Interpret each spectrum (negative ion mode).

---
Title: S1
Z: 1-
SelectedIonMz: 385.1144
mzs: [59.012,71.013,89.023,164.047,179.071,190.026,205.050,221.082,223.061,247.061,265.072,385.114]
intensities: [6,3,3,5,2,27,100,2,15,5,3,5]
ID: Peaks explained: 205.050 C11H9O4-, 59.012 C2H3O2-. C17H21O10-; most likely C17H22O10 as [M-H]-. No structure assigned. Class: Cinnamic acids and derivatives. (p = 1.00). It comes off at 2.9 min. Energy setting: 30.
Chance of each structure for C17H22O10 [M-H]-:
0.22 Sinapoylhexoside, COc1cc(C=CC(=O)OC2OC(CO)C(O)C(O)C2O)cc(OC)c1O
0.12 COc1cc(C=CC(=O)OC2C(O)OC(CO)C(O)C2O)cc(OC)c1O (in silico)
0.04 COc1cc(C=CC(=O)OC2C(O)C(O)OC(CO)C2O)cc(OC)c1O
0.03 COc1cc(C=CC(=O)OCC2OC(O)C(O)C(O)C2O)cc(OC)c1O
0.59 something else

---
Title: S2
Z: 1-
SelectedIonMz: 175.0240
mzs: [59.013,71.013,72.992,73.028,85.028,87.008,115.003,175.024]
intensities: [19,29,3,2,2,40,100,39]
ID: Fragments: 115.003 C4H3O4-, 87.008 C3H3O3-, 73.028 C3H5O2-, 72.992 C2HO3-, 71.013 C3H3O2-, 59.013 C2H3O2-. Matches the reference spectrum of Ascorbic acid. Formula C6H8O6, ion [M-H]-, structure OC(CO)C1OC(=O)C(O)=C1O. Could also be OCC(O)c1oc(O)c(O)c1O. Belongs to Organoheterocyclic compounds > Dihydrofurans. It comes off at 2.9 min. Energy setting: 30.

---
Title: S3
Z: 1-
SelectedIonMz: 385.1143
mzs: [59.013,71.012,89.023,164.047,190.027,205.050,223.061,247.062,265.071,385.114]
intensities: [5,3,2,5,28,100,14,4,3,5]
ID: C17H21O10-; most likely C17H22O10 as [M-H]-. No structure assigned. Class: Cinnamic acids and derivatives. (p = 1.00). It comes off at 3.0 min. Energy setting: 30.
Chance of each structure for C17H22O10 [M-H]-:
0.22 Sinapoylhexoside, COc1cc(C=CC(=O)OC2OC(CO)C(O)C(O)C2O)cc(OC)c1O
0.12 COc1cc(C=CC(=O)OC2C(O)OC(CO)C(O)C2O)cc(OC)c1O (in silico)
0.04 COc1cc(C=CC(=O)OC2C(O)C(O)OC(CO)C2O)cc(OC)c1O
0.03 COc1cc(C=CC(=O)OCC2OC(O)C(O)C(O)C2O)cc(OC)c1O
0.59 something else

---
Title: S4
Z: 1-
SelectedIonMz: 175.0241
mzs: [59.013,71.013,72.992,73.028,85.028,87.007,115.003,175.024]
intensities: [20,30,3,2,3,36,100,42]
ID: Neutral formula C6H8O6 ([M-H]-); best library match Ascorbic acid, SMILES O=C1OC(C(O)CO)C(O)=C1O. Ambiguous: OCC(O)c1oc(O)c(O)c1O fits too. Class: Organoheterocyclic compounds > Dihydrofurans. It comes off at 3.0 min. Energy setting: 30.

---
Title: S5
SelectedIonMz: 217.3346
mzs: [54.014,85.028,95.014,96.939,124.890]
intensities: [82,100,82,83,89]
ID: Not annotated. It comes off at 3.1 min. Energy setting: 30.

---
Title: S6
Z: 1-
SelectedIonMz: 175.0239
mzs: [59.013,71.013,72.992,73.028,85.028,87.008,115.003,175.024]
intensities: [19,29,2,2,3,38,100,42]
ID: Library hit: Ascorbic acid; C6H8O6; [M-H]-; O=C1OC(C(O)CO)C(O)=C1O. Could also be OCC(O)c1oc(O)c(O)c1O. Class: Organoheterocyclic compounds / Dihydrofurans. It comes off at 3.2 min. Energy setting: 30.

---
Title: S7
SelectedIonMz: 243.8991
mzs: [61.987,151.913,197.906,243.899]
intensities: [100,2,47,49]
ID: Unassigned. It comes off at 3.2 min. Energy setting: 30.

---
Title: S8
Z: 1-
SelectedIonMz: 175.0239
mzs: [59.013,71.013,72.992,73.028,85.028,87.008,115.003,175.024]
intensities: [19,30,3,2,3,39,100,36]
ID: Peaks explained: 115.003 C4H3O4-, 87.008 C3H3O3-. [M-H]-, C6H8O6, O=C1OC(C(O)CO)C(O)=C1O, Ascorbic acid [level 2] Alternative with the same formula: OCC(O)c1oc(O)c(O)c1O. (Dihydrofurans). It comes off at 3.2 min. Energy setting: 30.

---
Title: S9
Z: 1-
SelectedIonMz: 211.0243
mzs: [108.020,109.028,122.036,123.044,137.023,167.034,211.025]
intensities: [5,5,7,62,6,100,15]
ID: Fragments: 167.034 C8H7O4-, 123.044 C7H7O2-. C9H7O6-; most likely C9H8O6 as [M-H]-. No structure assigned. Class: Benzene and substituted derivatives. (p = 0.98). It comes off at 3.2 min. Energy setting: 30.
Chance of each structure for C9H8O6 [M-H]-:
0.35 4-(carboxymethyl)-2,5-dihydroxybenzoic acid, O=C(O)Cc1cc(O)c(C(=O)O)cc1O
0.06 O=C(O)C(C(=O)O)c1ccc(O)c(O)c1 (in silico)
0.05 2-(carboxymethyl)-4,5-dihydroxybenzoic acid, O=C(O)Cc1cc(O)c(O)cc1C(=O)O
0.54 something else

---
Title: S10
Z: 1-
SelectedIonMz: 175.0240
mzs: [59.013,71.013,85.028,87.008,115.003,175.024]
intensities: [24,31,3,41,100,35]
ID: Fragment formulas: 115.003 C4H3O4-, 87.008 C3H3O3-, 71.013 C3H3O2-, 59.013 C2H3O2-. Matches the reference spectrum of Ascorbic acid. Formula C6H8O6, ion [M-H]-, structure OC(CO)C1OC(=O)C(O)=C1O. The spectrum does not separate it from OCC(O)c1oc(O)c(O)c1O. (Organoheterocyclic compounds / Dihydrofurans). It comes off at 3.3 min. Energy setting: 30.

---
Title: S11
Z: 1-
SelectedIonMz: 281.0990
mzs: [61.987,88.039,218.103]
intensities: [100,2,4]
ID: The ion is C9H17N2O8-. (p = 0.96). It comes off at 3.3 min. Energy setting: 30.

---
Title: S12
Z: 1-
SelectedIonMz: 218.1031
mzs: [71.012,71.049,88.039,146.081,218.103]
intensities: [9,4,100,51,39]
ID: Fragment formulas: 146.081 C6H12NO3-, 88.039 C3H6NO2-, 71.049 C4H7O-, 71.012 C3H3O2-. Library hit: pantothenic acid; C9H17NO5; [M-H]-; CC(C)(CO)C(O)C(=O)NCCC(=O)O. A positional isomer or stereoisomer could give the same spectrum. Belongs to Organic oxygen compounds / Organooxygen compounds. It comes off at 3.3 min. Energy setting: 30.

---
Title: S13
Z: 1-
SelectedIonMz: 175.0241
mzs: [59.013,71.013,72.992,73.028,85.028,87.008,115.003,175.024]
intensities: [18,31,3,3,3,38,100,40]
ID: Putatively Ascorbic acid (C6H8O6, [M-H]-): O=C1OC(C(O)CO)C(O)=C1O Could also be OCC(O)c1oc(O)c(O)c1O. Class: Dihydrofurans. It comes off at 3.3 min. Energy setting: 30.

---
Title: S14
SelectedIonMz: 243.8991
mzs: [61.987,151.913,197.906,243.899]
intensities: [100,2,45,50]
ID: Unassigned. It comes off at 3.4 min. Energy setting: 30.

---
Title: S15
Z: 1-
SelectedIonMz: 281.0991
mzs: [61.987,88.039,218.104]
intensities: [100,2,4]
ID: The ion is C9H17N2O8-. (p = 0.96). It comes off at 3.4 min. Energy setting: 30.

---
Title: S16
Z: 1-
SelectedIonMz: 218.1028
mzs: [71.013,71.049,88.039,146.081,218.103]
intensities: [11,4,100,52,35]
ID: Fragments: 146.081 C6H12NO3-, 88.039 C3H6NO2-. pantothenic acid, CC(C)(CO)C(O)C(=O)NCCC(=O)O; C9H17NO5, [M-H]-. No standard was run. Class: Organooxygen compounds. (p = 0.97). It comes off at 3.4 min. Energy setting: 30.
Chance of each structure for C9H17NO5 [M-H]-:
0.97 pantothenic acid, CC(C)(CO)C(O)C(=O)NCCC(=O)O
0.03 something else

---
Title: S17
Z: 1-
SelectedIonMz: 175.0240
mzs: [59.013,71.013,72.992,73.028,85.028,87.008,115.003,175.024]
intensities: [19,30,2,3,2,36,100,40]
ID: [M-H]- of Ascorbic acid (C6H8O6); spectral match. O=C1OC(C(O)CO)C(O)=C1O The spectrum does not separate it from OCC(O)c1oc(O)c(O)c1O. Belongs to Organoheterocyclic compounds > Dihydrofurans. It comes off at 3.4 min. Energy setting: 30.

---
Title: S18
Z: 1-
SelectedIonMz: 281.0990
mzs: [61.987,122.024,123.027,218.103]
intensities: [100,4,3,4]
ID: The ion is C9H17N2O8-. (p = 0.96). It comes off at 3.5 min. Energy setting: 30.

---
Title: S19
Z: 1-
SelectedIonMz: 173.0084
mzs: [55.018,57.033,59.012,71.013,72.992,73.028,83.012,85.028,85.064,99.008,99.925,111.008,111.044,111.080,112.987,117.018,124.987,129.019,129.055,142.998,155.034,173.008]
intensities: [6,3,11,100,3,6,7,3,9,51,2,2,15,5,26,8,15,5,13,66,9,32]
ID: Neutral losses: CH2O (formaldehyde) to 142.998. Dehydroascorbic acid, C6H6O6, [M-H]-, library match (level 2). SMILES O=C1OC(C(O)CO)C(=O)C1=O No standard was run, so an isomer is possible. Class: Lactones. It comes off at 3.6 min. Energy setting: 30.

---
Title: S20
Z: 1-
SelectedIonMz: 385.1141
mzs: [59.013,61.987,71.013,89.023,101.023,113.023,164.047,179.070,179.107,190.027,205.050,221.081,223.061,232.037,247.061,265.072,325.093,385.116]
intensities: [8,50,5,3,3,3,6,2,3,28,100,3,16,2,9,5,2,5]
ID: Main product ions: 205.050 C11H9O4-, 71.013 C3H3O2-, 59.013 C2H3O2-. The ion is C17H21O10-. Class: Cinnamic acids and derivatives. (p = 1.00). It comes off at 3.7 min. Energy setting: 30.

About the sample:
Species: Arabidopsis thaliana
Acquired on: Thermo Q Exactive HF hybrid Orbitrap
Material: plant tissue
Method: HILIC amide, negative mode
Title: Arabidopsis Nit1 knockout metabolomics
